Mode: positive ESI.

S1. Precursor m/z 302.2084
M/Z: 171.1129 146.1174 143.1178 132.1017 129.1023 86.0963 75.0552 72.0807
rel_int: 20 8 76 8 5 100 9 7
assignment: [C8H15N2O2+] [C7H16NO2+] [C7H15N2O+] [C6H14NO2+] [C6H13N2O+] [C5H12N+] [C2H7N2O+] [C4H10N+]
Assignment: Likely formula C14H27N3O4 ([M+H]+, ion C14H28N3O4+). (p = 0.98). tR 255 s.
Possible structures for C14H27N3O4 [M+H]+ (probability): Gly-Ile-Ile, CCC(C)C(NC(=O)C(NC(=O)CN)C(C)CC)C(=O)O, p=17%; Gly-Leu-Ile, CCC(C)C(NC(=O)C(CC(C)C)NC(=O)CN)C(=O)O, p=5%; Gly-Ile-Leu, CCC(C)C(NC(=O)CN)C(=O)NC(CC(C)C)C(=O)O, p=4%; none of these, p=74%

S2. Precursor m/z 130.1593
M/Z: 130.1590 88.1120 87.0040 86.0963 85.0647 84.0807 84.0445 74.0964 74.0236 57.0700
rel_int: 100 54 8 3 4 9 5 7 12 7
assignment: [C8H20N+ (precursor)] [C5H14N+ (loss of C3H6)] - [C5H12N+ (loss of C3H8)] - - - [C4H12N+ (loss of C4H8)] - [C4H9+ (loss of C4H11N)]
Assignment: The ion is C8H20N+. (p = 1.00). tR 278 s.

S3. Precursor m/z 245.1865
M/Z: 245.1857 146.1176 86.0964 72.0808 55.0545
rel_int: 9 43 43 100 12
assignment: [C12H25N2O3+ (precursor)] [C7H16NO2+ (loss of C5H9NO)] [C5H12N+] [C4H10N+] [C4H7+]
Assignment: Likely formula C12H24N2O3 ([M+H]+, ion C12H25N2O3+). (p = 0.99). tR 252 s.

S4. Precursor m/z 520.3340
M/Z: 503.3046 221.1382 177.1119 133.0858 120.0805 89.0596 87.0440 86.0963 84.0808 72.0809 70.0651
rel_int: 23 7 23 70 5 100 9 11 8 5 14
assignment: [C22H47O12+ (loss of NH3)] [C10H21O5+] [C8H17O4+] [C6H13O3+] - [C4H9O2+] [C4H7O2+] - - - -
Assignment: The ion is C22H50NO12+. Likely class: Organooxygen compounds. (p = 0.98). tR 262 s.

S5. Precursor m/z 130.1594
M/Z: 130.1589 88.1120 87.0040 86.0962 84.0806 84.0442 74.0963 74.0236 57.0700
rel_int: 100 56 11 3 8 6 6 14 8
assignment: [C8H20N+ (precursor)] [C5H14N+ (loss of C3H6)] - [C5H12N+ (loss of C3H8)] - - [C4H12N+ (loss of C4H8)] - [C4H9+ (loss of C4H11N)]
Assignment: The ion is C8H20N+. Likely class: Organonitrogen compounds. (p = 1.00). tR 263 s.

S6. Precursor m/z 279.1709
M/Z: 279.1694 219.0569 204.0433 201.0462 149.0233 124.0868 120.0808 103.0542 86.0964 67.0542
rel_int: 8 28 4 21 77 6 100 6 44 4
assignment: [C15H23N2O3+ (precursor)] - - - [C8H5O3+] - [C8H10N+] [C8H7+] [C5H12N+] [C5H7+]
Assignment: Likely formula C15H22N2O3 ([M+H]+, ion C15H23N2O3+). (p = 0.96). tR 245 s.
Possible structures for C15H22N2O3 [M+H]+ (probability): H-Leu-Phe-OH, CC(C)CC(N)C(=O)NC(Cc1ccccc1)C(=O)O, p=16%; H-Ile-Phe, CCC(C)C(N)C(=O)NC(Cc1ccccc1)C(=O)O, p=11%; none of these, p=73%

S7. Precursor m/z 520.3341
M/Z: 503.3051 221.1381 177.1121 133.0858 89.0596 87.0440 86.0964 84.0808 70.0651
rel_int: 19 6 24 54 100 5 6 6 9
assignment: [C22H47O12+ (loss of NH3)] [C10H21O5+] [C8H17O4+] [C6H13O3+] [C4H9O2+] [C4H7O2+] - - -
Assignment: The ion is C22H50NO12+. Likely class: Organooxygen compounds. (p = 0.98). tR 254 s.

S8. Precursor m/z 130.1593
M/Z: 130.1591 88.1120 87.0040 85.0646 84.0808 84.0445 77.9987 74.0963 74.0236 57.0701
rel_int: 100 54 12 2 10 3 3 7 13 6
assignment: [C8H20N+ (precursor)] [C5H14N+ (loss of C3H6)] - - - - - [C4H12N+ (loss of C4H8)] - [C4H9+ (loss of C4H11N)]
Assignment: The ion is C8H20N+. Likely class: Organonitrogen compounds. (p = 1.00). tR 275 s.

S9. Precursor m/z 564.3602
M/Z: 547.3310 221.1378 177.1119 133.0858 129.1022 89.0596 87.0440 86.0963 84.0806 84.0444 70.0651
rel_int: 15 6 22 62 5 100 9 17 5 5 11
assignment: [C24H51O13+ (loss of NH3)] [C10H21O5+] [C8H17O4+] [C6H13O3+] - [C4H9O2+] [C4H7O2+] - - - -
Assignment: The ion is C24H54NO13+. Likely class: Organooxygen compounds. (p = 1.00). tR 260 s.

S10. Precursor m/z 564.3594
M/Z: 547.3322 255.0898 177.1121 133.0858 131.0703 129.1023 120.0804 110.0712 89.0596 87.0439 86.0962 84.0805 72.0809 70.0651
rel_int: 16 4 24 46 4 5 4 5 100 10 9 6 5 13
assignment: [C24H51O13+ (loss of NH3)] - [C8H17O4+] [C6H13O3+] [C6H11O3+] - - - [C4H9O2+] [C4H7O2+] - - - -
Assignment: The ion is C24H54NO13+. Likely class: Organooxygen compounds. (p = 1.00). tR 268 s.

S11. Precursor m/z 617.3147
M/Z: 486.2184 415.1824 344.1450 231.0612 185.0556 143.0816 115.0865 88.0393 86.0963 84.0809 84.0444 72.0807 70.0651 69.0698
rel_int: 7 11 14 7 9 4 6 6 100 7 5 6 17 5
assignment: [C20H32N5O9+] [C17H27N4O8+] [C14H22N3O7+] [C8H11N2O6+] [C7H9N2O4+] [C6H11N2O2+] [C5H11N2O+] [C3H6NO2+] [C5H12N+] [C5H10N+] [C4H6NO+] [C4H10N+] [C4H8N+] [C5H9+]
Assignment: Likely formula C26H44N6O11 ([M+H]+, ion C26H45N6O11+). (p = 0.97). tR 250 s.

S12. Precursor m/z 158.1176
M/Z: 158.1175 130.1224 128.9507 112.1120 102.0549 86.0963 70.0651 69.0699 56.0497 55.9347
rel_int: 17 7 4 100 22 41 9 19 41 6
assignment: [C8H16NO2+ (precursor)] [C7H16NO+ (loss of CO)] - [C7H14N+ (loss of CH2O2)] [C4H8NO2+ (loss of C4H8)] [C5H12N+ (loss of C3H4O2)] [C4H8N+ (loss of C4H8O2)] [C5H9+ (loss of C3H7NO2)] [C3H6N+] -
Assignment: Likely formula C8H15NO2 ([M+H]+, ion C8H16NO2+). (p = 0.86). tR 302 s.
Possible structures for C8H15NO2 [M+H]+ (probability): 2-(ethenylamino)-4-methylpentanoic acid, C=CNC(CC(C)C)C(=O)O, p=13%; 2-methyl-4-(2-methylpropyl)-1,3-oxazolidin-5-one, CC(C)CC1NC(C)OC1=O, p=4%; none of these, p=83%

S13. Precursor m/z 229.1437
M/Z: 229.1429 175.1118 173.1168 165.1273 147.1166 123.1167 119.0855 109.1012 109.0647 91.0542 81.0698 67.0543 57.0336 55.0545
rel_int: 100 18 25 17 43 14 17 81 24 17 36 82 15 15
assignment: [C12H21O4+ (precursor)] [C12H15O+ (loss of 3 H2O)] [C9H17O3+ (loss of C3H4O)] [C11H17O+ (loss of CH2O2 + H2O)] [C11H15+ (loss of CH6O4)] [C9H15+] [C9H11+] [C8H13+] [C7H9O+] [C7H7+] [C6H9+] [C5H7+] [C3H5O+] [C4H7+]
Assignment: Likely formula C12H20O4 ([M+H]+, ion C12H21O4+). (p = 0.87). tR 281 s.

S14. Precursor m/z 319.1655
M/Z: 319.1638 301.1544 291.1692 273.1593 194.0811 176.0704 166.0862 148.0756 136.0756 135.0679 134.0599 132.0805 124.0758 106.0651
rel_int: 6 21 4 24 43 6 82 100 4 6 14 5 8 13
assignment: [C17H23N2O4+ (precursor)] [C17H21N2O3+ (loss of H2O)] [C16H23N2O3+ (loss of CO)] [C16H21N2O2+ (loss of CH2O2)] [C10H12NO3+] [C10H10NO2+] [C9H12NO2+] [C9H10NO+] [C8H10NO+] - [C8H8NO+] [C9H10N+] [C7H10NO+] [C7H8N+]
Assignment: Likely formula C17H22N2O4 ([M+H]+, ion C17H23N2O4+). (p = 0.86). tR 289 s.

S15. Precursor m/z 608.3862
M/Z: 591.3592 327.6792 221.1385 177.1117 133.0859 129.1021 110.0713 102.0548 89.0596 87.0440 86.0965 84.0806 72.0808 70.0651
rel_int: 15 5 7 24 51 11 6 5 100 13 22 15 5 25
assignment: [C26H55O14+ (loss of NH3)] - [C10H21O5+] [C8H17O4+] [C6H13O3+] - - - [C4H9O2+] [C4H7O2+] - - - -
Assignment: The ion is C26H58NO14+. Likely class: Organooxygen compounds. (p = 1.00). tR 265 s.

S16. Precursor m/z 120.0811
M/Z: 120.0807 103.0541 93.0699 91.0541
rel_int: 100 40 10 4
assignment: [C8H10N+ (precursor)] [C8H7+ (loss of NH3)] [C7H9+ (loss of HCN)] [C7H7+ (loss of CH3N)]
Assignment: The ion is C8H10N+. Possibly formed in the source. (p = 1.00). tR 257 s.

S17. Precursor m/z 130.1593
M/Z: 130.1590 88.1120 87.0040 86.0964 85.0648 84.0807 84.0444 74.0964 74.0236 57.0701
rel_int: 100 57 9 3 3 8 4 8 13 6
assignment: [C8H20N+ (precursor)] [C5H14N+ (loss of C3H6)] - [C5H12N+ (loss of C3H8)] - - - [C4H12N+ (loss of C4H8)] - [C4H9+ (loss of C4H11N)]
Assignment: The ion is C8H20N+. Likely class: Organonitrogen compounds. (p = 1.00). tR 282 s.

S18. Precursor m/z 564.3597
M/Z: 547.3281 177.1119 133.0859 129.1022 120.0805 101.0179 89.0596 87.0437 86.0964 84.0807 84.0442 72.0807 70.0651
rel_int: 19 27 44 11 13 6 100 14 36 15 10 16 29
assignment: - [C8H17O4+] [C6H13O3+] - - - [C4H9O2+] [C4H7O2+] - - - - -
Assignment: The ion is C24H54NO13+. Likely class: Organooxygen compounds. (p = 0.99). tR 264 s.

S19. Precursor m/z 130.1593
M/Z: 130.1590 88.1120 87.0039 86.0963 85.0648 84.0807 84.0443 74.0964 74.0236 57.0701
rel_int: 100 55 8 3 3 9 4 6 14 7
assignment: [C8H20N+ (precursor)] [C5H14N+ (loss of C3H6)] - [C5H12N+ (loss of C3H8)] - - - [C4H12N+ (loss of C4H8)] - [C4H9+ (loss of C4H11N)]
Assignment: The ion is C8H20N+. Likely class: Organonitrogen compounds. (p = 1.00). tR 267 s.

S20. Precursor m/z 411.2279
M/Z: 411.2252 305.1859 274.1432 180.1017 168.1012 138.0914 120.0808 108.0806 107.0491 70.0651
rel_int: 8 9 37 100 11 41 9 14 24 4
assignment: [C24H31N2O4+ (precursor)] [C17H25N2O3+] [C16H20NO3+] [C10H14NO2+] [C9H14NO2+] [C8H12NO+] [C8H10N+] [C7H10N+] [C7H7O+] [C4H8N+]
Assignment: Likely formula C24H30N2O4 ([M+H]+, ion C24H31N2O4+). (p = 0.89). tR 265 s.

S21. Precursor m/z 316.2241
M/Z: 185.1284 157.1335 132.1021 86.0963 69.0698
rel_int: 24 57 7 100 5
assignment: [C9H17N2O2+] [C8H17N2O+] [C6H14NO2+] [C5H12N+] [C5H9+]
Assignment: Likely formula C15H29N3O4 ([M+H]+, ion C15H30N3O4+). (p = 0.99). tR 241 s.
Possible structures for C15H29N3O4 [M+H]+ (probability): Ala-Ile-Ile, CCC(C)C(NC(=O)C(NC(=O)C(C)N)C(C)CC)C(=O)O, p=8%; Ala-Ile-Leu, CCC(C)C(NC(=O)C(C)N)C(=O)NC(CC(C)C)C(=O)O, p=6%; Ala-Leu-Ile, CCC(C)C(NC(=O)C(CC(C)C)NC(=O)C(C)N)C(=O)O, p=5%; Ala-Leu-Leu, CC(C)CC(NC(=O)C(CC(C)C)NC(=O)C(C)N)C(=O)O, p=3%; none of these, p=78%

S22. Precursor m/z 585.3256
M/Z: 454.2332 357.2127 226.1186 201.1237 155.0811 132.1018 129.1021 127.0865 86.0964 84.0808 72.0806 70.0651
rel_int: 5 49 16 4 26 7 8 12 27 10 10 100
assignment: [C25H32N3O5+] - [C10H16N3O3+] [C9H17N2O3+] [C7H11N2O2+] [C6H14NO2+] [C6H13N2O+] [C6H11N2O+] [C5H12N+] [C5H10N+] [C4H10N+] [C4H8N+]
Assignment: Likely formula C26H44N6O9 ([M+H]+, ion C26H45N6O9+). Likely class: Polypeptides. (p = 0.90). tR 259 s.

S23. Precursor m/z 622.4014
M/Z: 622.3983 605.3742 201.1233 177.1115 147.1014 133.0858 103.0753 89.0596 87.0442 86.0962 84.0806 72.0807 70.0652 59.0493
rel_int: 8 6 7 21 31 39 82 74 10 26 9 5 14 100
assignment: [C27H60NO14+ (precursor)] [C27H57O14+ (loss of NH3)] - [C8H17O4+] [C7H15O3+] [C6H13O3+] [C5H11O2+] [C4H9O2+] [C4H7O2+] - - - - [C3H7O+]
Assignment: The ion is C27H60NO14+. (p = 1.00). tR 284 s.

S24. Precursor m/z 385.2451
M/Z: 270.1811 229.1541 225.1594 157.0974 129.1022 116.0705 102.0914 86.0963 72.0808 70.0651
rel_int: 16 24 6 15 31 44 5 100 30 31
assignment: [C13H24N3O3+] [C11H21N2O3+] [C12H21N2O2+] [C7H13N2O2+] [C6H13N2O+] [C5H10NO2+] [C5H12NO+] [C5H12N+] [C4H10N+] [C4H8N+]
Assignment: Likely formula C18H32N4O5 ([M+H]+, ion C18H33N4O5+). (p = 0.99). tR 243 s.

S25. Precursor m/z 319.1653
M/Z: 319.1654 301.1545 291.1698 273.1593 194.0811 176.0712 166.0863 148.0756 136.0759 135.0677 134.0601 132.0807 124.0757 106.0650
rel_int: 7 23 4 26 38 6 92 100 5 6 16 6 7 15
assignment: [C17H23N2O4+ (precursor)] [C17H21N2O3+ (loss of H2O)] [C16H23N2O3+ (loss of CO)] [C16H21N2O2+ (loss of CH2O2)] [C10H12NO3+] [C10H10NO2+] [C9H12NO2+] [C9H10NO+] [C8H10NO+] - [C8H8NO+] [C9H10N+] [C7H10NO+] [C7H8N+]
Assignment: The ion is C17H23N2O4+. (p = 0.99). tR 286 s.

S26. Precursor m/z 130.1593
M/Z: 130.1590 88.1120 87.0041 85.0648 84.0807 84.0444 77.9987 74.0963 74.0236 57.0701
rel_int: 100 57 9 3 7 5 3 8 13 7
assignment: [C8H20N+ (precursor)] [C5H14N+ (loss of C3H6)] - - - - - [C4H12N+ (loss of C4H8)] - [C4H9+ (loss of C4H11N)]
Assignment: The ion is C8H20N+. Likely class: Organonitrogen compounds. (p = 1.00). tR 271 s.

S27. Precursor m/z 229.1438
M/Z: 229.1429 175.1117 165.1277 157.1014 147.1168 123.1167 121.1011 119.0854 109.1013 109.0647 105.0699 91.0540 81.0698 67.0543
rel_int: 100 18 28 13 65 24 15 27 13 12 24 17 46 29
assignment: [C12H21O4+ (precursor)] [C12H15O+ (loss of 3 H2O)] [C11H17O+ (loss of CH2O2 + H2O)] [C12H13+ (loss of H8O4)] [C11H15+ (loss of CH6O4)] [C9H15+] [C9H13+] [C9H11+] [C8H13+] [C7H9O+] [C8H9+] [C7H7+] [C6H9+] [C5H7+]
Assignment: [M+H]+ of FA 12:2;O2, C12H20O4; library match, given at the level the spectrum supports. Class: fatty acid. tR 276 s.

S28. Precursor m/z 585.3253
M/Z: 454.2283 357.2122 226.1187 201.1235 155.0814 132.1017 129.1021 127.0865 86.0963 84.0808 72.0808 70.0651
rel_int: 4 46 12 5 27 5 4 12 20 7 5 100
assignment: [C20H32N5O7+] - [C10H16N3O3+] [C9H17N2O3+] [C7H11N2O2+] [C6H14NO2+] [C6H13N2O+] [C6H11N2O+] [C5H12N+] [C5H10N+] [C4H10N+] [C4H8N+]
Assignment: Likely formula C26H44N6O9 ([M+H]+, ion C26H45N6O9+). Likely class: Polypeptides. (p = 0.91). tR 255 s.

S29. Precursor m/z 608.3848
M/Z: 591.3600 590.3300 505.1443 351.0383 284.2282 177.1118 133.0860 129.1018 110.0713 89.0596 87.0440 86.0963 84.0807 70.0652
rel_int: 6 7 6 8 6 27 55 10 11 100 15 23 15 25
assignment: [C26H55O14+ (loss of NH3)] - - - - [C8H17O4+] [C6H13O3+] - - [C4H9O2+] [C4H7O2+] - - -
Assignment: The ion is C26H58NO14+. Likely class: Organooxygen compounds. (p = 1.00). tR 275 s.

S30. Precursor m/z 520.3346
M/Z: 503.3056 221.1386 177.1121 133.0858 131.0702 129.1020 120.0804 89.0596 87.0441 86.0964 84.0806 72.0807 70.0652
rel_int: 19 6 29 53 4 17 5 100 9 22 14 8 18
assignment: [C22H47O12+ (loss of NH3)] [C10H21O5+] [C8H17O4+] [C6H13O3+] [C6H11O3+] - - [C4H9O2+] [C4H7O2+] - - - -
Assignment: The ion is C22H50NO12+. Likely class: Organooxygen compounds. (p = 0.98). tR 258 s.

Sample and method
Species: Mus musculus
Instrument: Q Exactive
Project: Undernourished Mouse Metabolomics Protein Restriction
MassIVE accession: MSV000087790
